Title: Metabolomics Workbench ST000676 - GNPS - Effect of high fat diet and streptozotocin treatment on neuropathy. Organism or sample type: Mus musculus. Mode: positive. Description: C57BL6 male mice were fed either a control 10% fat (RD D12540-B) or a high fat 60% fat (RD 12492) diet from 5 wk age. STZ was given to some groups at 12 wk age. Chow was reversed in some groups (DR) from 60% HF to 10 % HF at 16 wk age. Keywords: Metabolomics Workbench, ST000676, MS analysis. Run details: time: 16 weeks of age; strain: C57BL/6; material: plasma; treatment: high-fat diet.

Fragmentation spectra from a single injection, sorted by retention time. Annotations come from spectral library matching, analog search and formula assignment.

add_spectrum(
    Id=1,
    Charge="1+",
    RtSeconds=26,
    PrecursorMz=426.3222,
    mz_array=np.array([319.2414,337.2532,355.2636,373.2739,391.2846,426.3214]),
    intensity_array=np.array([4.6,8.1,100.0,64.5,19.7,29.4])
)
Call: Putatively cholic acid (C24H40O5, [M+NH4]+): CC(CCC(=O)O)C1CCC2C3C(O)CC4CC(O)CCC4(C)C3CC(O)C12C Stereochemistry is not determined. Class: Lipids and lipid-like molecules / Steroids and steroid derivatives.
Annotated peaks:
- 337.2532 = C24H33O+ loss of H11NO4
- 355.2636 = C24H35O2+ loss of H9NO3
- 373.2739 = C24H37O3+ loss of 2 H2O + NH3
- 391.2846 = C24H39O4+ loss of H2O + NH3
- 426.3214 = C24H44NO5+ precursor

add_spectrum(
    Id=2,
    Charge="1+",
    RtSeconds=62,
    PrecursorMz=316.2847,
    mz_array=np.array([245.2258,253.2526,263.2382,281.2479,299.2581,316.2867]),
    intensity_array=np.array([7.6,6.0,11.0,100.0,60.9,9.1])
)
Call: The ion is C18H38NO3+. Class: Fatty Acyls.
Annotated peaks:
- 245.2258 = C18H29+ loss of H9NO3
- 253.2526 = C17H33O+ loss of CH5NO2
- 263.2382 = C18H31O+ loss of 2 H2O + NH3
- 281.2479 = C18H33O2+ loss of H2O + NH3
- 299.2581 = C18H35O3+ loss of NH3
- 316.2867 = C18H38NO3+ precursor

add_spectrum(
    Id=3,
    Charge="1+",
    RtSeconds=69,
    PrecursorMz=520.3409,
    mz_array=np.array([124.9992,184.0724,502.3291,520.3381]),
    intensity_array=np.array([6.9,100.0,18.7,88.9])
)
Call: The ion is C26H51NO7P+. Class: Glycerophospholipids.
Annotated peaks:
- 124.9992 = C2H6O4P+
- 184.0724 = C5H15NO4P+
- 502.3291 = C26H49NO6P+ loss of H2O
- 520.3381 = C26H51NO7P+ precursor

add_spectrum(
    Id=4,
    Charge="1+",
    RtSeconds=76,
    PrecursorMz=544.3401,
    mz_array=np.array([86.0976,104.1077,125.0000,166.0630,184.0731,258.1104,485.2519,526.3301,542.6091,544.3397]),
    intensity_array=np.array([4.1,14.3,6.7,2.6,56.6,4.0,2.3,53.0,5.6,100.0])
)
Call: Level 3: LPC 20:4 | C28H50NO7P | [M+H]+. Double-bond position and branching are not determined.
Annotated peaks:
- 104.1077 = C5H14NO+
- 125.0000 = C2H6O4P+
- 166.0630 = C5H13NO3P+
- 184.0731 = C5H15NO4P+
- 258.1104 = C8H21NO6P+
- 526.3301 = C28H49NO6P+ loss of H2O
- 544.3397 = C28H51NO7P+ precursor

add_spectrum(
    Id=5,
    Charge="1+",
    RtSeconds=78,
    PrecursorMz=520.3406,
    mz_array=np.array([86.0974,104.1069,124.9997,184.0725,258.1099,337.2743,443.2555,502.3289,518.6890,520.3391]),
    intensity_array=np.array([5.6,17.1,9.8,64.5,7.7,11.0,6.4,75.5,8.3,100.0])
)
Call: Lipid: LPC 18:2 (C26H50NO7P, [M+H]+). Double-bond position and branching are not determined.
Annotated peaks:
- 86.0974 = C5H12N+
- 104.1069 = C5H14NO+
- 124.9997 = C2H6O4P+
- 184.0725 = C5H15NO4P+
- 258.1099 = C8H21NO6P+
- 337.2743 = C21H37O3+
- 443.2555 = C23H40O6P+ loss of C3H11NO
- 502.3289 = C26H49NO6P+ loss of H2O
- 520.3391 = C26H51NO7P+ precursor

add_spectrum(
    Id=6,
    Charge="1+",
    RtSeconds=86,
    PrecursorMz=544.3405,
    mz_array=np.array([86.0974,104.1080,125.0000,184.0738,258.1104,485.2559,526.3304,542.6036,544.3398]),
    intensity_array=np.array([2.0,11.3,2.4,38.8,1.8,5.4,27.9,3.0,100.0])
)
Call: lysophosphatidylcholine; LPC 20:4; C28H50NO7P; [M+H]+. The chain is known only by its carbons and double bonds.
Annotated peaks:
- 86.0974 = C5H12N+
- 104.1080 = C5H14NO+
- 125.0000 = C2H6O4P+
- 184.0738 = C5H15NO4P+
- 258.1104 = C8H21NO6P+
- 526.3304 = C28H49NO6P+ loss of H2O
- 544.3398 = C28H51NO7P+ precursor

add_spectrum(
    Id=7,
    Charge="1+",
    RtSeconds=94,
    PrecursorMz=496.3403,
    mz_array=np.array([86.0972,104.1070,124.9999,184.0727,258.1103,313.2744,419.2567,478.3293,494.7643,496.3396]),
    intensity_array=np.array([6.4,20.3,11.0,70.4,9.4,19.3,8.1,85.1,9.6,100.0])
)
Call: [M+H]+ of LPC 16:0, C24H50NO7P (rule-based lipid annotation). The spectrum gives chain length, not branching or attachment site.
Annotated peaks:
- 86.0972 = C5H12N+
- 104.1070 = C5H14NO+
- 124.9999 = C2H6O4P+
- 184.0727 = C5H15NO4P+
- 258.1103 = C8H21NO6P+
- 313.2744 = C19H37O3+
- 419.2567 = C21H40O6P+ loss of C3H11NO
- 478.3293 = C24H49NO6P+ loss of H2O
- 496.3396 = C24H51NO7P+ precursor

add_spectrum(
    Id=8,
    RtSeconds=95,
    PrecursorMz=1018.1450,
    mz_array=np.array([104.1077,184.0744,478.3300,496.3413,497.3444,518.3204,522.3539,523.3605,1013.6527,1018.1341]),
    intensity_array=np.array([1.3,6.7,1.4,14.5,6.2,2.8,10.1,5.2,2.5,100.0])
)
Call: No annotation.

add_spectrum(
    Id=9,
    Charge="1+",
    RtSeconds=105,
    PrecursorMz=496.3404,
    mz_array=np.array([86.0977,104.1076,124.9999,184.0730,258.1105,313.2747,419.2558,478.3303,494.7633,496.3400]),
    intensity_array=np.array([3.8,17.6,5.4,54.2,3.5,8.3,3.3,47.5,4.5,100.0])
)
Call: Fragments are those of a lysophosphatidylcholine. Mass fits LPC 16:0, C24H50NO7P, as [M+H]+. The spectrum gives chain length, not branching or attachment site.
Annotated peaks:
- 104.1076 = C5H14NO+
- 124.9999 = C2H6O4P+
- 184.0730 = C5H15NO4P+
- 258.1105 = C8H21NO6P+
- 313.2747 = C19H37O3+
- 419.2558 = C21H40O6P+ loss of C3H11NO
- 478.3303 = C24H49NO6P+ loss of H2O
- 496.3400 = C24H51NO7P+ precursor

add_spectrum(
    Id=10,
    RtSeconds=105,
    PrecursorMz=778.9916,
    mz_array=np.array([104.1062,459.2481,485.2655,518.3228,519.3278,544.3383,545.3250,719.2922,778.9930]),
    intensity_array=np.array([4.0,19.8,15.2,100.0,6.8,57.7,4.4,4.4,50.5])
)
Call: Unknown.

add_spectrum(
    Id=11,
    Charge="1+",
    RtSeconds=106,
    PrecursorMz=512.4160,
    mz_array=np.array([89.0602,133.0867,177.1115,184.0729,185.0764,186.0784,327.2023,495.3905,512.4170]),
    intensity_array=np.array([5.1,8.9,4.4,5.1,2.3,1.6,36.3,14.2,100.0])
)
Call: C26H58NO8+; most likely C26H54O8 as [M+NH4]+. No structure assigned. Class: Organooxygen compounds.
Annotated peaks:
- 89.0602 = C4H9O2+
- 133.0867 = C6H13O3+
- 177.1115 = C8H17O4+
- 184.0729 = C9H12O4+•
- 327.2023 = C14H31O8+
- 495.3905 = C26H55O8+ loss of NH3
- 512.4170 = C26H58NO8+ precursor
Structure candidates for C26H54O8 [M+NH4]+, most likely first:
- Dodecylheptaglycol, CCCCCCCCCCCCOCCOCCOCCOCCOCCOCCOCCO, p=0.18
- CCCCCCCCCCC(C)OCCOCCOCCOCCOCCOCCOCCO (in silico), p=0.07
- CCCCCCCC(CCCC)OCCOCCOCCOCCOCCOCCOCCO, p=0.06
- none of these, p=0.69

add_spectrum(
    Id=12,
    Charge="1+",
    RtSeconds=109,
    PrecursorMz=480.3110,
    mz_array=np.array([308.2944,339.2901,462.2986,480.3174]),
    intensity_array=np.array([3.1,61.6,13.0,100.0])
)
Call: Lipid: LPE 18:1 (C23H46NO7P, [M+H]+). The chain is known only by its carbons and double bonds.
Annotated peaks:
- 308.2944 = C20H38NO+
- 339.2901 = C21H39O3+
- 462.2986 = C23H45NO6P+ loss of H2O

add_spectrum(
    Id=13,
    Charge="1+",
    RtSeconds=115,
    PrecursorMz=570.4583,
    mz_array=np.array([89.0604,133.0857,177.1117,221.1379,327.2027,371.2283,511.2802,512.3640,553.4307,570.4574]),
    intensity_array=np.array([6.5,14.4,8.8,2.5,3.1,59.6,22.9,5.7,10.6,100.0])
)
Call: C29H64NO9+; most likely C29H60O9 as [M+NH4]+. No structure assigned.
Annotated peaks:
- 89.0604 = C4H9O2+
- 133.0857 = C6H13O3+
- 177.1117 = C8H17O4+
- 221.1379 = C10H21O5+
- 327.2027 = C14H31O8+
- 371.2283 = C16H35O9+
- 553.4307 = C29H61O9+ loss of NH3
- 570.4574 = C29H64NO9+ precursor
Structure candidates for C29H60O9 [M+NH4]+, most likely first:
- CCCCCCCCCCCC(C)OCCOCCOCCOCCOCCOCCOCCOCCO, p=0.23
- CCCCCCCCCCCCCOCCOCCOCCOCCOCCOCCOCCOCCO, p=0.06
- CCCCCCC(CCCCCC)OCCOCCOCCOCCOCCOCCOCCOCCO (in silico), p=0.03
- none of these, p=0.68

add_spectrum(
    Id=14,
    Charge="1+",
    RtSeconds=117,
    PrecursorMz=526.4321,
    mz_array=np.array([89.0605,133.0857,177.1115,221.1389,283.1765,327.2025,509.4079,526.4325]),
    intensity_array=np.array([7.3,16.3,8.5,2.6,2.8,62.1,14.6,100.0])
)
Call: C27H60NO8+; most likely C27H56O8 as [M+NH4]+. No structure assigned. Class: Organooxygen compounds.
Annotated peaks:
- 283.1765 = C12H27O7+
- 327.2025 = C14H31O8+
- 509.4079 = C27H57O8+ loss of NH3
- 526.4325 = C27H60NO8+ precursor

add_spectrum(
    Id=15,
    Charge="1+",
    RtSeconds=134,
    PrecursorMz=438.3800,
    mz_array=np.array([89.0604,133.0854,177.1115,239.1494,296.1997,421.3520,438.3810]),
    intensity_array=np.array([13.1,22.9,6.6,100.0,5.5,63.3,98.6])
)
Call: C23H52NO6+; most likely C23H48O6 as [M+NH4]+. No structure assigned. Class: Organooxygen compounds.
Annotated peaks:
- 239.1494 = C10H23O6+
- 421.3520 = C23H49O6+ loss of NH3
- 438.3810 = C23H52NO6+ precursor
Structure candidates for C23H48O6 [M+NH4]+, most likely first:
- 2-[2-[2-[2-(2-tridecoxyethoxy)ethoxy]ethoxy]ethoxy]ethanol, CCCCCCCCCCCCCOCCOCCOCCOCCOCCO, p=0.20
- CCCCCCCCCCCC(C)OCCOCCOCCOCCOCCO (in silico), p=0.08
- CC(C)CC(C)CCCC(C)CCOCCOCCOCCOCCOCCO, p=0.03
- none of these, p=0.69

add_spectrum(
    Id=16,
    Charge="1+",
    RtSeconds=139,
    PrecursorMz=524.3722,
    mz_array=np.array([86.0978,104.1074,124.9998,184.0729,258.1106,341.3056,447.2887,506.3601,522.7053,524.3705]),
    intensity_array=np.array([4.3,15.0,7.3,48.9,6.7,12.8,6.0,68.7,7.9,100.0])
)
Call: Fragments are those of a lysophosphatidylcholine. Mass fits LPC 18:0, C26H54NO7P, as [M+H]+. The spectrum gives chain length, not branching or attachment site.
Annotated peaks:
- 104.1074 = C5H14NO+
- 124.9998 = C2H6O4P+
- 184.0729 = C5H15NO4P+
- 341.3056 = C21H41O3+
- 447.2887 = C23H44O6P+ loss of C3H11NO
- 506.3601 = C26H53NO6P+ loss of H2O
- 524.3705 = C26H55NO7P+ precursor

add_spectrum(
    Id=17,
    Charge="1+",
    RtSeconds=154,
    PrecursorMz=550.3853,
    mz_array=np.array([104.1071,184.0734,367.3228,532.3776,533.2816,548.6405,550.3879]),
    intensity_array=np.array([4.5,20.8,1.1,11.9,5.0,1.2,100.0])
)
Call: Lipid: LPC 20:1 (C28H56NO7P, [M+H]+). The chain is known only by its carbons and double bonds.
Annotated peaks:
- 104.1071 = C5H14NO+
- 184.0734 = C5H15NO4P+
- 532.3776 = C28H55NO6P+ loss of H2O
- 550.3879 = C28H57NO7P+ precursor

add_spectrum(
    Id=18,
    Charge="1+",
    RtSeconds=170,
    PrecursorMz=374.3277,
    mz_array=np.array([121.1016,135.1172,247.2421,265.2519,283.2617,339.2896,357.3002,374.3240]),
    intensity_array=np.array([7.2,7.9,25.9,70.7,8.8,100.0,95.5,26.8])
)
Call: Lipid MG 18:1 (C21H40O4, [M+NH4]+); chains and positions are not fixed.
Annotated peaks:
- 121.1016 = C9H13+
- 135.1172 = C10H15+
- 247.2421 = C18H31+
- 265.2519 = C18H33O+
- 283.2617 = C18H35O2+ loss of C3H9NO2
- 339.2896 = C21H39O3+ loss of H2O + NH3
- 357.3002 = C21H41O4+ loss of NH3
- 374.3240 = C21H44NO4+ precursor

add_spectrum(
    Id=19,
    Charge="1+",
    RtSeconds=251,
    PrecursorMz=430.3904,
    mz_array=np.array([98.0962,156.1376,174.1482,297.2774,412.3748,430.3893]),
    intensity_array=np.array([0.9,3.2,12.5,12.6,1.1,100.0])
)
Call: C25H52NO4+; most likely C25H51NO4 as [M+H]+. No structure assigned.
Annotated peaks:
- 98.0962 = C6H12N+
- 156.1376 = C9H18NO+
- 174.1482 = C9H20NO2+
- 297.2774 = C19H37O2+
- 430.3893 = C25H52NO4+ precursor
Structure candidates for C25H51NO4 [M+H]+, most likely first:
- CCCCCCCCCCCCCCCC(=O)OC(C)CN(CC(C)O)CC(C)O (in silico), p=0.17
- none of these, p=0.83

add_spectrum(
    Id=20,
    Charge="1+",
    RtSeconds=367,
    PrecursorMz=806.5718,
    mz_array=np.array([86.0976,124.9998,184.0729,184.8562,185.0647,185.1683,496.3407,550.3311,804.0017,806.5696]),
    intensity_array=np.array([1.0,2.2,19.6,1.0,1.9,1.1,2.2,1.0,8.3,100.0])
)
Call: PC 38:6, C46H80NO8P, [M+H]+; phosphatidylcholine by its class-specific fragments. Only the total of carbons and double bonds is known.
Annotated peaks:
- 124.9998 = C2H6O4P+
- 184.0729 = C5H15NO4P+
- 550.3311 = C30H49NO6P+
- 806.5696 = C46H81NO8P+ precursor

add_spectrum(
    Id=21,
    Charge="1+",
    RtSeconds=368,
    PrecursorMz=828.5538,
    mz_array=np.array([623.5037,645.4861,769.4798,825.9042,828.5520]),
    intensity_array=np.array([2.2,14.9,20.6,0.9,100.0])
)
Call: C46H80NNaO8P+; most likely C46H80NO8P as [M+Na]+. No structure assigned. Class: Glycerophospholipids.
Annotated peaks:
- 769.4798 = C43H71NaO8P+ loss of C3H9N
- 828.5520 = C46H80NNaO8P+ precursor

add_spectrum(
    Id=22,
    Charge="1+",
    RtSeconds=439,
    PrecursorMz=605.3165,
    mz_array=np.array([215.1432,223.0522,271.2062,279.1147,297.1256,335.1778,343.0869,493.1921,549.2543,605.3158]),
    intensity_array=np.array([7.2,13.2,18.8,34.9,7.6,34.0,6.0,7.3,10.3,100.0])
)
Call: Tentative: Bis (2,4-di-tert-butylphenyl) pentaerythritol diphosphite (C33H50O6P2, [M+H]+), CC(C)(C)c1ccc(OP2OCC3(CO2)COP(Oc2ccc(C(C)(C)C)cc2C(C)(C)C)OC3)c(C(C)(C)C)c1, or a close isomer.
Annotated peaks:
- 215.1432 = C15H19O+
- 223.0522 = C11H12O3P+
- 271.2062 = C19H27O+
- 279.1147 = C15H20O3P+
- 335.1778 = C19H28O3P+
- 605.3158 = C33H51O6P2+ precursor

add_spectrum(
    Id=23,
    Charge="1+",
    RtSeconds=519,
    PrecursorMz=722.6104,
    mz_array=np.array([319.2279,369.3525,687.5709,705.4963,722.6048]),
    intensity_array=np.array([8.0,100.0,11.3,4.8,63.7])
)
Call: Lipid CE 20:4;O2 (C47H76O4, [M+NH4]+); chains and positions are not fixed.
Annotated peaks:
- 319.2279 = C20H31O3+
- 369.3525 = C27H45+
- 687.5709 = C47H75O3+ loss of H2O + NH3
- 722.6048 = C47H80NO4+ precursor

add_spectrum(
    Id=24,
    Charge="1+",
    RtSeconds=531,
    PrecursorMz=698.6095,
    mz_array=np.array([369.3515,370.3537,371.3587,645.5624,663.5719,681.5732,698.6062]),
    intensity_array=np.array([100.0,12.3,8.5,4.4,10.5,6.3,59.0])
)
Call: C45H80NO4+; most likely C45H76O4 as [M+NH4]+. No structure assigned. Class: Steroids and steroid derivatives.
Annotated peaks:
- 369.3515 = C27H45+
- 645.5624 = C45H73O2+ loss of 2 H2O + NH3
- 663.5719 = C45H75O3+ loss of H2O + NH3
- 698.6062 = C45H80NO4+ precursor

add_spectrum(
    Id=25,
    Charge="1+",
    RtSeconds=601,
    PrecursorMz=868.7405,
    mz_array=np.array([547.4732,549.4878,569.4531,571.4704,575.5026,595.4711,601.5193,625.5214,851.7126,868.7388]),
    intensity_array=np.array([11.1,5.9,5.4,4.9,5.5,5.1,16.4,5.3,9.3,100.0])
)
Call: [M+NH4]+ of TG 52:6, C55H94O6 (rule-based lipid annotation).
Annotated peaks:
- 547.4732 = C35H63O4+
- 549.4878 = C35H65O4+
- 569.4531 = C37H61O4+
- 571.4704 = C37H63O4+
- 575.5026 = C37H67O4+
- 595.4711 = C39H63O4+
- 601.5193 = C39H69O4+
- 625.5214 = C41H69O4+
- 851.7126 = C55H95O6+ loss of NH3
- 868.7388 = C55H98NO6+ precursor

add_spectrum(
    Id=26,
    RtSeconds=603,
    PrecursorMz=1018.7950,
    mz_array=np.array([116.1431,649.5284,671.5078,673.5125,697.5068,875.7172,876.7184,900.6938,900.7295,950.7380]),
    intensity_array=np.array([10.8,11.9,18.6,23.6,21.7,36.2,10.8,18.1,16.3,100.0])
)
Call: Not annotated.

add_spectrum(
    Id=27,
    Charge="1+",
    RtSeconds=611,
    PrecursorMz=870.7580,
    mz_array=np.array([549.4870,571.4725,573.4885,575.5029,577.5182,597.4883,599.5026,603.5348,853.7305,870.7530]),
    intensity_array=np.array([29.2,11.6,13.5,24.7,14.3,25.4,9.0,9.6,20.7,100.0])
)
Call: Level 3: TG 52:5 | C55H96O6 | [M+NH4]+. Sum composition; the individual chains are not resolved.
Annotated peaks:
- 549.4870 = C35H65O4+
- 571.4725 = C37H63O4+
- 573.4885 = C37H65O4+
- 575.5029 = C37H67O4+
- 577.5182 = C37H69O4+
- 597.4883 = C39H65O4+
- 599.5026 = C39H67O4+
- 603.5348 = C39H71O4+
- 853.7305 = C55H97O6+ loss of NH3
- 870.7530 = C55H100NO6+ precursor

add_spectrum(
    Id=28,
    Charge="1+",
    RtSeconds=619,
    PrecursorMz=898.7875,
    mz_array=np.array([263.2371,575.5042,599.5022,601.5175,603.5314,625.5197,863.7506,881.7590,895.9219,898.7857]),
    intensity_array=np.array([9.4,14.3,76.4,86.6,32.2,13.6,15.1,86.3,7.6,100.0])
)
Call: Level 3: TG 54:5 | C57H100O6 | [M+NH4]+. Only the total of carbons and double bonds is known.
Annotated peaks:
- 263.2371 = C18H31O+
- 575.5042 = C37H67O4+
- 599.5022 = C39H67O4+
- 601.5175 = C39H69O4+
- 603.5314 = C39H71O4+
- 625.5197 = C41H69O4+
- 863.7506 = C57H99O5+ loss of H2O + NH3
- 881.7590 = C57H101O6+ loss of NH3
- 898.7857 = C57H104NO6+ precursor
